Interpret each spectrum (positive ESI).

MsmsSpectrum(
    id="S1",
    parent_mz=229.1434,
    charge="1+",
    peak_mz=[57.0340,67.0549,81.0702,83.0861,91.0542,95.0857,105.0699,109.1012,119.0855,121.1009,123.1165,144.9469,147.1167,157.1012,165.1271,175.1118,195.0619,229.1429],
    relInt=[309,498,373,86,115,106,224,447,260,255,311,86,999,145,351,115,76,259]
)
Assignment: Tentative: FA 12:2;O2 (C12H20O4, [M+H]+). Only the carbons, unsaturation and extra oxygens of the chain are known. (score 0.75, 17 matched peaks). RT = 3.2 min.
Fragment ions: 57.0340 C3H5O+; 67.0549 C5H7+; 81.0702 C6H9+; 83.0861 C6H11+; 91.0542 C7H7+; 95.0857 C7H11+; 105.0699 C8H9+; 109.1012 C8H13+; 119.0855 C9H11+; 121.1009 C9H13+; 123.1165 C9H15+; 147.1167 C11H15+ (CH6O4 lost); 157.1012 C12H13+ (H8O4 lost); 165.1271 C11H17O+ (CH2O2 + H2O lost); 175.1118 C12H15O+ (3 H2O lost); 229.1429 precursor

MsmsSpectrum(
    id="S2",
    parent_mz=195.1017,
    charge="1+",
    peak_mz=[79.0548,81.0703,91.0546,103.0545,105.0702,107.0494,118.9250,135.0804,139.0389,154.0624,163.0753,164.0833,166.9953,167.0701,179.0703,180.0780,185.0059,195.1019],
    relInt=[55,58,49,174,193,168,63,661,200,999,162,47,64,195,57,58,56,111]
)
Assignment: Level 3: C11H14O3 | [M+H]+ | 4-Allyl-2,6-dimethoxyphenol or isomer | C=CCc1cc(OC)c(O)c(OC)c1. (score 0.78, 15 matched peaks). RT = 3.7 min.
Fragment ions: 79.0548 C6H7+; 91.0546 C7H7+; 103.0545 C8H7+ (C3H8O3 lost); 105.0702 C8H9+ (C3H6O3 lost); 107.0494 C7H7O+ (C4H8O2 lost); 135.0804 C9H11O+ (C2H4O2 lost); 139.0389 C7H7O3+ (C4H8 lost); 154.0624 C8H10O3+•; 163.0753 C10H11O2+ (CH4O lost); 167.0701 C9H11O3+ (C2H4 lost); 195.1019 precursor

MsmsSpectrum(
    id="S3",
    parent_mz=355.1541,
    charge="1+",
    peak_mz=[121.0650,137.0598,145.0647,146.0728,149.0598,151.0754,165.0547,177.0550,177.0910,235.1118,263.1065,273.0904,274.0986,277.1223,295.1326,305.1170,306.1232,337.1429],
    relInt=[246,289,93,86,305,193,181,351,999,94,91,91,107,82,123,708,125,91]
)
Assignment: Level 2: arctigenin | C21H24O6 | [M+H-H2O]+ | COc1cc(CC2C(=O)OCC2Cc2ccc(OC)c(OC)c2)ccc1O. RT = 3.7 min.
Fragment ions: 121.0650 C8H9O+ methoxybenzyl; 137.0598 C8H9O2+; 145.0647 C10H9O+; 149.0598 C9H9O2+; 151.0754 C9H11O2+ from *Cc1ccc(OC)c(OC)c1; 165.0547 C9H9O3+; 177.0550 C10H9O3+; 177.0910 C11H13O2+; 235.1118 C17H15O+; 263.1065 C18H15O2+ (C3H8O3 lost); 274.0986 C19H14O2+•; 277.1223 C19H17O2+ (C2H6O3 lost); 295.1326 C19H19O3+ (C2H4O2 lost); 305.1170 C20H17O3+ (CH6O2 lost)

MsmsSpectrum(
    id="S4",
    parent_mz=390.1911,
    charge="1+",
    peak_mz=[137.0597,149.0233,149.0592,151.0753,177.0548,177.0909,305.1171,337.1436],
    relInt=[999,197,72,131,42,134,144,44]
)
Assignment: Putatively arctigenin (C21H24O6, [M+NH4]+): COc1cc(CC2C(=O)OCC2Cc2ccc(OC)c(OC)c2)ccc1O. RT = 3.7 min.
Fragment ions: 137.0597 C8H9O2+; 149.0233 C8H5O3+; 149.0592 C9H9O2+; 151.0753 C9H11O2+ from *Cc1ccc(OC)c(OC)c1; 177.0548 C10H9O3+; 177.0909 C11H13O2+; 305.1171 C20H17O3+ (CH11NO3 lost); 337.1436 C21H21O4+ (2 H2O + NH3 lost)

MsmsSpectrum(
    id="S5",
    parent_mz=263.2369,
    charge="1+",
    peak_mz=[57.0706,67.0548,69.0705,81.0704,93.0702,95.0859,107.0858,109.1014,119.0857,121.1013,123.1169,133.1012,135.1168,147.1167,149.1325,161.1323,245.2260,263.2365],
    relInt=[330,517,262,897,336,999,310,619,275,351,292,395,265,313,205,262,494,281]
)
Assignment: Lipid FA 18:2 (C18H32O2, [M+H-H2O]+), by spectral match. The chain is known only by its carbons and double bonds. RT = 5.2 min.
Fragment ions: 81.0704 C6H9+; 93.0702 C7H9+; 95.0859 C7H11+; 107.0858 C8H11+; 109.1014 C8H13+; 119.0857 C9H11+; 121.1013 C9H13+; 123.1169 C9H15+; 133.1012 C10H13+; 135.1168 C10H15+; 147.1167 C11H15+; 149.1325 C11H17+; 161.1323 C12H17+; 245.2260 C18H29+ (H2O lost); 263.2365 precursor

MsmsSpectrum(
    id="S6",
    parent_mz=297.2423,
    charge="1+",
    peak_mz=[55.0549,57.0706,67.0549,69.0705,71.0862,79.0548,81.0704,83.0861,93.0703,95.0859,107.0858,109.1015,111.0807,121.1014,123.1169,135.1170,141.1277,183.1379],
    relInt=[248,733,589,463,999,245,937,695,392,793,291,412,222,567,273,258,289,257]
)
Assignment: C18H34O4, seen as [M+H-H2O]+. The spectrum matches 8-hydroxy-8-(3-octyloxiran-2-yl)octanoic acid, CCCCCCCCC1OC1C(O)CCCCCCC(=O)O (MSI level 2). Lipid shorthand: FA 18:1;O2. RT = 5.4 min.
Fragment ions: 55.0549 C4H7+; 57.0706 C4H9+; 67.0549 C5H7+; 69.0705 C5H9+; 71.0862 C5H11+; 79.0548 C6H7+; 81.0704 C6H9+; 83.0861 C6H11+; 93.0703 C7H9+; 95.0859 C7H11+; 107.0858 C8H11+; 109.1015 C8H13+; 111.0807 C7H11O+; 121.1014 C9H13+; 123.1169 C9H15+; 135.1170 C10H15+; 141.1277 C9H17O+; 183.1379 C11H19O2+

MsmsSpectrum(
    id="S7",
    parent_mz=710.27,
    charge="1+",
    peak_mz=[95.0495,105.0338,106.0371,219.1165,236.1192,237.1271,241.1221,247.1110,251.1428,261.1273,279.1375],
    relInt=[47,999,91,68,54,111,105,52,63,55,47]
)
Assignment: No annotation. RT = 6.1 min

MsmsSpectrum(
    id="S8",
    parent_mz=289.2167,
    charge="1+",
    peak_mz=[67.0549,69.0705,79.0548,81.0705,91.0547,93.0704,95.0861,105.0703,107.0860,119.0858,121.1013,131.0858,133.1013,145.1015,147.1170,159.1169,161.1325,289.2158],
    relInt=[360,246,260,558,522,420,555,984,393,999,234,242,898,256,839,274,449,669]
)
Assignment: Level 3: C19H28O2 | [M+H]+ | Trestolone or isomer | C1(O)CCC2C3C(C)CC4=CC(=O)CCC4C3CCC12C. RT = 6.9 min.
Fragment ions: 67.0549 C5H7+; 69.0705 C5H9+; 79.0548 C6H7+; 81.0705 C6H9+; 91.0547 C7H7+; 93.0704 C7H9+; 95.0861 C7H11+; 105.0703 C8H9+; 107.0860 C8H11+; 119.0858 C9H11+; 121.1013 C9H13+; 131.0858 C10H11+; 133.1013 C10H13+; 145.1015 C11H13+; 147.1170 C11H15+; 159.1169 C12H15+; 161.1325 C12H17+; 289.2158 precursor

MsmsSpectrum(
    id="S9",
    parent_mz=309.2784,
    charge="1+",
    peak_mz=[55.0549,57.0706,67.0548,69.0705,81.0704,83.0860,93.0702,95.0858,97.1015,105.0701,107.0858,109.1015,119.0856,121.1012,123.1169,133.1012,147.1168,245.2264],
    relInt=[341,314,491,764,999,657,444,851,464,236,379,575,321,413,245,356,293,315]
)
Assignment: Level 3: C20H36O2 | [M+H]+ | FA 18:2 ethyl ester or isomer. Could also be FA 20:2. RT = 7.3 min.
Fragment ions: 81.0704 C6H9+; 83.0860 C6H11+; 93.0702 C7H9+; 95.0858 C7H11+; 97.1015 C7H13+; 105.0701 C8H9+; 107.0858 C8H11+; 109.1015 C8H13+; 119.0856 C9H11+; 121.1012 C9H13+; 123.1169 C9H15+; 133.1012 C10H13+; 147.1168 C11H15+; 245.2264 C18H29+ (C2H8O2 lost)

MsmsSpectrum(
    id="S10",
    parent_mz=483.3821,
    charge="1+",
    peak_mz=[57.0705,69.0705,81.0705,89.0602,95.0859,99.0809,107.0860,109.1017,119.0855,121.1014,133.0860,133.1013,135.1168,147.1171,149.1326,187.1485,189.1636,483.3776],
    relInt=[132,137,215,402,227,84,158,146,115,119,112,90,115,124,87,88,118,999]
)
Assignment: Best formula C32H50O3 as [M+H]+; not identified further. RT = 7.6 min.
Fragment ions: 57.0705 C4H9+; 69.0705 C5H9+; 81.0705 C6H9+; 95.0859 C7H11+; 99.0809 C6H11O+; 107.0860 C8H11+; 109.1017 C8H13+; 119.0855 C9H11+; 121.1014 C9H13+; 133.1013 C10H13+; 135.1168 C10H15+; 147.1171 C11H15+; 149.1326 C11H17+; 187.1485 C14H19+; 189.1636 C14H21+

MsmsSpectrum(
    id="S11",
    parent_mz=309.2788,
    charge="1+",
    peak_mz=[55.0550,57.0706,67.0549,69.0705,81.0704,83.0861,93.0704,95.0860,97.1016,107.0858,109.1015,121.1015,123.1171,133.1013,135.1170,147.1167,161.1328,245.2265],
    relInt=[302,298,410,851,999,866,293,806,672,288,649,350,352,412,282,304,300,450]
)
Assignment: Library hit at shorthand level: FA 18:2 ethyl ester | C20H36O2 | [M+H]+. The chain is known only by its carbons and double bonds. RT = 8.3 min.
Fragment ions: 81.0704 C6H9+; 83.0861 C6H11+; 93.0704 C7H9+; 95.0860 C7H11+; 97.1016 C7H13+; 107.0858 C8H11+; 109.1015 C8H13+; 121.1015 C9H13+; 123.1171 C9H15+; 133.1013 C10H13+; 135.1170 C10H15+; 147.1167 C11H15+; 161.1328 C12H17+; 245.2265 C18H29+ (C2H8O2 lost)

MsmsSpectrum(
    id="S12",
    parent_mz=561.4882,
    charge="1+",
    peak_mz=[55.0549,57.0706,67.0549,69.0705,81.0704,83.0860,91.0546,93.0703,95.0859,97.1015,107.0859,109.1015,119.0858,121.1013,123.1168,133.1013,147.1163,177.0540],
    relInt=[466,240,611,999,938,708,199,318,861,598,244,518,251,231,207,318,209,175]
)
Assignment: The ion is best explained as C36H65O4+. RT = 9.0 min.
Fragment ions: 55.0549 C4H7+; 57.0706 C4H9+; 67.0549 C5H7+; 69.0705 C5H9+; 81.0704 C6H9+; 83.0860 C6H11+; 91.0546 C7H7+; 93.0703 C7H9+; 95.0859 C7H11+; 97.1015 C7H13+; 107.0859 C8H11+; 109.1015 C8H13+; 119.0858 C9H11+; 121.1013 C9H13+; 123.1168 C9H15+; 133.1013 C10H13+; 147.1163 C11H15+

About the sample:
Organism or sample type: Euphorbiaceae
Instrument: Q-Exactive Plus
Preparation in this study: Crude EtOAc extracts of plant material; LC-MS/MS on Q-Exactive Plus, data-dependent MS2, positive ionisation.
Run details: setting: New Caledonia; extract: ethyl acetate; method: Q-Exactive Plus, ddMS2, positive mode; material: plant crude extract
Project: New Caledonian Euphorbiaceae part2
